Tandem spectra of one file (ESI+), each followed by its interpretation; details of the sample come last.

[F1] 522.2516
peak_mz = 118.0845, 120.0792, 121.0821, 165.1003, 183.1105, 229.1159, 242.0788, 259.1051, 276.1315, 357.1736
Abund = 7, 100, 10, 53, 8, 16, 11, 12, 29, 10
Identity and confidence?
C24H36N5O8+; most likely C24H35N5O8 as [M+H]+. No structure assigned. RT 2.6 min.
Peak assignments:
  165.1003: C9H13N2O+
  229.1159: C10H17N2O4+
  242.0788: C14H12NO3+
  259.1051: C14H15N2O3+
  276.1315: C14H18N3O3+
  357.1736: C15H25N4O6+
Possible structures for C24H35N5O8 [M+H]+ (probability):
  0.21 CC(C)C(NC(=O)C(CCC(=O)O)NC(=O)C(CCC(N)=O)NC(=O)C(N)Cc1ccccc1)C(=O)O (in silico)
  0.79 something else

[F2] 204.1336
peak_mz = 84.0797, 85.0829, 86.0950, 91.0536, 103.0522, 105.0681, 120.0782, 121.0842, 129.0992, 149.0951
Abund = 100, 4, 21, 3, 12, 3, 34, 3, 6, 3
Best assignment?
C8H18N3O3+; most likely C8H17N3O3 as [M+H]+. No structure assigned. Class: Carboxylic acids and derivatives. RT 2.7 min.
Peak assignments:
  84.0797: C5H10N+
  86.0950: C5H12N+
Possible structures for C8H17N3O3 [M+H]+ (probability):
  0.30 GK dipeptide, NCCCCC(NC(=O)CN)C(=O)O
  0.04 lysylglycine, NCCCCC(N)C(=O)NCC(=O)O
  0.66 something else

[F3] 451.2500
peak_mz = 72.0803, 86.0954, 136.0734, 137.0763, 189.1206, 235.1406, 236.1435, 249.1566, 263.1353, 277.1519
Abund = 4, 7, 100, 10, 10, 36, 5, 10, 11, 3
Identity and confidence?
C22H35N4O6+; most likely C22H34N4O6 as [M+H]+. No structure assigned. Class: Polypeptides. RT 2.7 min.
Peak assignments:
  86.0954: C5H12N+
  249.1566: C14H21N2O2+

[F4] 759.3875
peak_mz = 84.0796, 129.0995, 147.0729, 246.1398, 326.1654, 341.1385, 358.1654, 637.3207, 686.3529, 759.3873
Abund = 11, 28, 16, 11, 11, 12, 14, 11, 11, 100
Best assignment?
No confident match or formula. RT 3.2 min.

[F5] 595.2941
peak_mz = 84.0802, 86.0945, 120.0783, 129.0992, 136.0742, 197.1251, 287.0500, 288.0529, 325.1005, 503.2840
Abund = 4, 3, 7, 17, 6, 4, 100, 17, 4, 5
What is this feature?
Not annotated. RT 3.4 min.

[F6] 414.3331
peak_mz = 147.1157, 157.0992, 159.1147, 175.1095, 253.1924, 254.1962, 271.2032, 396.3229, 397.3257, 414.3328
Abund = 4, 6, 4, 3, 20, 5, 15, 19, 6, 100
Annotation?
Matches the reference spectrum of Solasodine. Formula C27H43NO2, ion [M+H]+, structure C1(C)CCC2(NC1)OC1CC3C4CC=C5CC(O)CCC5(C)C4CCC3(C)C1C2C. Belongs to Lipids and lipid-like molecules > Steroids and steroid derivatives. RT 3.9 min.
Peak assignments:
  147.1157: C11H15+
  157.0992: C12H13+
  159.1147: C12H15+
  175.1095: C12H15O+
  253.1924: C19H25+
  271.2032: C19H27O+
  396.3229: C27H42NO+ loss of H2O
  414.3328: C27H44NO2+ (precursor)

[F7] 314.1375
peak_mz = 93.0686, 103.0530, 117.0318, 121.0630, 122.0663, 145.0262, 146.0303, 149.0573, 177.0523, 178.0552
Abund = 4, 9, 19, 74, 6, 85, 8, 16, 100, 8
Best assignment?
Neutral formula C18H19NO4 ([M+H]+); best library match feruloyltyramine, SMILES COc1cc(C=CC(O)=NCCc2ccc(O)cc2)ccc1O. RT 3.9 min.
Peak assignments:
  93.0686: C7H9+
  103.0530: C8H7+
  117.0318: C8H5O+
  121.0630: C8H9O+ (piece *CCc1ccc(O)cc1)
  145.0262: C9H5O2+
  177.0523: C10H9O3+

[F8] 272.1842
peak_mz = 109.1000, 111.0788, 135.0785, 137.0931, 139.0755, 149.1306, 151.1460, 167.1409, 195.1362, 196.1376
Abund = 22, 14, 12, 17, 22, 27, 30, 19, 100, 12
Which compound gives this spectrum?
C14H26NO4+; most likely C14H22O4 as [M+NH4]+. No structure assigned. RT 5.0 min.
Peak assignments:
  109.1000: C8H13+
  111.0788: C7H11O+
  135.0785: C9H11O+
  139.0755: C8H11O2+
  149.1306: C11H17+
  151.1460: C11H19+
  167.1409: C11H19O+
  195.1362: C12H19O2+ loss of C2H7NO2

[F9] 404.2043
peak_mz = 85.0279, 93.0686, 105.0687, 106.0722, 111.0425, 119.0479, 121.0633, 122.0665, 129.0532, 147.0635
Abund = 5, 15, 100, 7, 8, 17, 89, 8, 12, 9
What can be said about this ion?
Ion formula C22H30NO6+; adduct and structure open. RT 5.3 min.
Peak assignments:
  85.0279: C4H5O2+
  93.0686: C7H9+
  105.0687: C8H9+
  111.0425: C6H7O2+
  119.0479: C8H7O+
  121.0633: C8H9O+
  129.0532: C6H9O3+
  147.0635: C6H11O4+

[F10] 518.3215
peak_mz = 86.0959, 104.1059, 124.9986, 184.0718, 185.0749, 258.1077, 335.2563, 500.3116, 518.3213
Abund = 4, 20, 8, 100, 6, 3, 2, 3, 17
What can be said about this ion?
Lipid: LPC 18:3 (C26H48NO7P, [M+H]+). RT 6.0 min.
Peak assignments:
  86.0959: C5H12N+
  104.1059: C5H14NO+
  124.9986: C2H6O4P+
  184.0718: C5H15NO4P+
  518.3213: C26H49NO7P+ (precursor)

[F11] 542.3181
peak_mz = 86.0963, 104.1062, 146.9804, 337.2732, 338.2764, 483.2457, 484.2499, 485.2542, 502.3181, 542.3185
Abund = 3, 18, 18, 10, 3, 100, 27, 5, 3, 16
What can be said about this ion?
C26H50NNaO7P+; most likely C26H50NO7P as [M+Na]+. No structure assigned. Class: Glycerophospholipids. RT 6.3 min.
Peak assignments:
  104.1062: C5H14NO+
  146.9804: C2H5NaO4P+
  337.2732: C21H37O3+
  483.2457: C23H41NaO7P+ loss of C3H9N
  542.3185: C26H50NNaO7P+ (precursor)

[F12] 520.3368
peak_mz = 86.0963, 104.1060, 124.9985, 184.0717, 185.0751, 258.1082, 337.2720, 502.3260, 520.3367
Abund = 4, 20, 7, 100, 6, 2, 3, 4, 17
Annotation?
Fragments are those of a lysophosphatidylcholine. Mass fits LPC 18:2, C26H50NO7P, as [M+H]+. Double-bond position and branching are not determined. RT 6.3 min.
Peak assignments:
  86.0963: C5H12N+
  104.1060: C5H14NO+
  124.9985: C2H6O4P+
  184.0717: C5H15NO4P+
  520.3367: C26H51NO7P+ (precursor)

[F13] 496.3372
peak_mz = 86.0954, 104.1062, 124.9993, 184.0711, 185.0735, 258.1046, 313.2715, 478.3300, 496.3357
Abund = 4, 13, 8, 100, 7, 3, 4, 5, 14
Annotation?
Lipid: LPC 16:0 (C24H50NO7P, [M+H]+). Branching and the place of the chain on the backbone are not determined. RT 6.5 min.
Peak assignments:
  104.1062: C5H14NO+
  124.9993: C2H6O4P+
  184.0711: C5H15NO4P+
  478.3300: C24H49NO6P+ loss of H2O
  496.3357: C24H51NO7P+ (precursor)

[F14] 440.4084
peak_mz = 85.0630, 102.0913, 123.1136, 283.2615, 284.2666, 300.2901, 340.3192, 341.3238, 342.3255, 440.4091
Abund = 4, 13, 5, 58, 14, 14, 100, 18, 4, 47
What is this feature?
C27H54NO3+; most likely C27H53NO3 as [M+H]+. No structure assigned. RT 7.3 min.
Peak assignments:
  85.0630: C5H9O+
  102.0913: C5H12NO+
  283.2615: C18H35O2+
  300.2901: C18H38NO2+
  340.3192: C21H42NO2+
  440.4091: C27H54NO3+ (precursor)
Possible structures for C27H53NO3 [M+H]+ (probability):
  0.20 CCCCCCCCCCCCCCCC(=O)OCCN1C(C)(C)CC(O)CC1(C)C (in silico)
  0.80 something else

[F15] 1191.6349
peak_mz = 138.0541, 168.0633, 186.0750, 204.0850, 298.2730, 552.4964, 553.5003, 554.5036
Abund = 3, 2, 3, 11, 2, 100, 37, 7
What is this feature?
No confident match or formula. RT 8.2 min.

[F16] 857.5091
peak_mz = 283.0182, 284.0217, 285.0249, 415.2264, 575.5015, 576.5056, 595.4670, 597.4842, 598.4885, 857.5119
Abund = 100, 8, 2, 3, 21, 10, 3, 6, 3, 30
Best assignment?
C43H79NaO13P+; most likely C43H79O13P as [M+Na]+. No structure assigned. Class: Glycerophospholipids. RT 9.3 min.

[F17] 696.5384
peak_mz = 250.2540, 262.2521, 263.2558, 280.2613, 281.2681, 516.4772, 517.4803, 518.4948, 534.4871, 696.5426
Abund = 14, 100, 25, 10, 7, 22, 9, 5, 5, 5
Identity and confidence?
C40H74NO8+; most likely C40H73NO8 as [M+H]+. No structure assigned. Class: Sphingolipids. RT 9.5 min.
Peak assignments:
  262.2521: C18H32N+
  280.2613: C18H34NO+
  516.4772: C34H62NO2+
  534.4871: C34H64NO3+
  696.5426: C40H74NO8+ (precursor)

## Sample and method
Source: Solanum tuberosum
Mass spectrometer: maXis
Preparation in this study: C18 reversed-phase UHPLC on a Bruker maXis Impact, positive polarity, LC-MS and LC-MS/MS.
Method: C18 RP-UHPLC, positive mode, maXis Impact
Study: Food potato 2018
